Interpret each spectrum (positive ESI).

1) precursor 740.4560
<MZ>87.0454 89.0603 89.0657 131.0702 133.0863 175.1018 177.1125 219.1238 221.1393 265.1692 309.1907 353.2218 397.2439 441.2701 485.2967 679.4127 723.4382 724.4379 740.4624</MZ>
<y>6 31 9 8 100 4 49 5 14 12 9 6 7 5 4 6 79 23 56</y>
<label>"C4H7O2+" "C4H9O2+" "" "C6H11O3+" "C6H13O3+" "" "C8H17O4+" "C10H19O5+" "C10H21O5+" "" "C14H29O7+" "" "C18H37O9+" "" "" "C30H63O16+ loss of C2H7NO" "C32H67O17+ loss of NH3" "C31H66NO17+ loss of CH4" "C32H70NO17+ precursor"</label>
Annotation?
Composition C32H70NO17+; not identified further. It comes off at 295 s.

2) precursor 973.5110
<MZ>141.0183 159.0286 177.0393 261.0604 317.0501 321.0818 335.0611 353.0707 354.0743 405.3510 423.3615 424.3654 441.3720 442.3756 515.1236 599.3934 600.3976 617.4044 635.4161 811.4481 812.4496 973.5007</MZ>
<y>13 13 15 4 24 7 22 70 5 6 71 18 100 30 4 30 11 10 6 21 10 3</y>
<label>"C6H5O4+" "C6H7O5+" "C6H9O6+" "C10H13O8+" "C12H13O10+" "C12H17O10+" "C12H15O11+" "C12H17O12+" "" "C30H45+" "C30H47O+" "" "C30H49O2+" "" "" "C36H55O7+" "" "C36H57O8+" "C36H59O9+" "C42H67O15+" "" "C48H77O20+ precursor"</label>
Which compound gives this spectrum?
Likely formula C48H76O20 ([M+H]+, ion C48H77O20+). It comes off at 418 s.

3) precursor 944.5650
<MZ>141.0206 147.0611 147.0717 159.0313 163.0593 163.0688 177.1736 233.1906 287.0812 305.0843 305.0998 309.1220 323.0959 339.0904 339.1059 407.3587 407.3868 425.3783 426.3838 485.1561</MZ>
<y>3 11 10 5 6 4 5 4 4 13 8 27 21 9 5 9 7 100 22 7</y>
<label>"" "" "" "" "C6H11O5+" "" "" "" "" "" "C16H17O6+" "" "C12H19O10+" "C12H19O11+" "C16H19O8+" "" "C27H51O2+" "C30H49O+" "" ""</label>
Annotation?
Composition C48H82NO17+; not identified further. It comes off at 450 s.

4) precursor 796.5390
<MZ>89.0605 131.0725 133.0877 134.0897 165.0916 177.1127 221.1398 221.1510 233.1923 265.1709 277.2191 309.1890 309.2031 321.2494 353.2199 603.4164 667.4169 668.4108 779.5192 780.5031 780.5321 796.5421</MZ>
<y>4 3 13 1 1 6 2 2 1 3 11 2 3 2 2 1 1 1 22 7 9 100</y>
<label>"C4H9O2+" "" "" "" "C10H13O2+" "C8H17O4+" "C10H21O5+" "" "C16H25O+" "" "" "C14H29O7+" "C18H29O4+" "" "" "" "" "" "C40H75O14+ loss of NH3" "C39H74NO14+ loss of CH4" "" "C40H78NO14+ precursor"</label>
Annotation?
Composition C40H78NO14+; not identified further. It comes off at 587 s.

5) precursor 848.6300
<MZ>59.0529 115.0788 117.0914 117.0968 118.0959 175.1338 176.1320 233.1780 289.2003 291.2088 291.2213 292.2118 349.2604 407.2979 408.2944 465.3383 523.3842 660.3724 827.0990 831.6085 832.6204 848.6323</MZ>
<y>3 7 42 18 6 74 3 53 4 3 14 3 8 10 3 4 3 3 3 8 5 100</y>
<label>"" "" "C6H13O2+" "" "" "C9H19O3+" "" "" "C15H29O5+" "" "" "C14H30NO5+" "C18H37O6+" "" "C20H42NO7+" "" "" "" "" "C42H87O15+ loss of NH3" "" "C42H90NO15+ precursor"</label>
Best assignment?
Composition C42H90NO15+; not identified further. It comes off at 621 s.

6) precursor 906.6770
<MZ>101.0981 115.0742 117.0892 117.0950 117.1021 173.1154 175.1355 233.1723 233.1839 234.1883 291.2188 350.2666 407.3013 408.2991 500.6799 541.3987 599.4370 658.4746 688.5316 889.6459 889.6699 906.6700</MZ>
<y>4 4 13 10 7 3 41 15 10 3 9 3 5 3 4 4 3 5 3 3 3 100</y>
<label>"" "C6H11O2+" "" "" "" "" "" "" "" "" "" "" "C21H43O7+" "C20H42NO7+" "" "C27H57O10+" "C30H63O11+" "C32H68NO12+" "" "C45H93O16+ loss of NH3" "" "C45H96NO16+ precursor"</label>
Annotation?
Composition C45H96NO16+; not identified further. This ion alone may not settle the call. It comes off at 644 s.

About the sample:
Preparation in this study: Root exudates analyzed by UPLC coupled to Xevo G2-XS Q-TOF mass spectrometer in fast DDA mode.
Run type: pooled QC
Project: CoverCrop RootExudates LCMS/MS DDA
Accession: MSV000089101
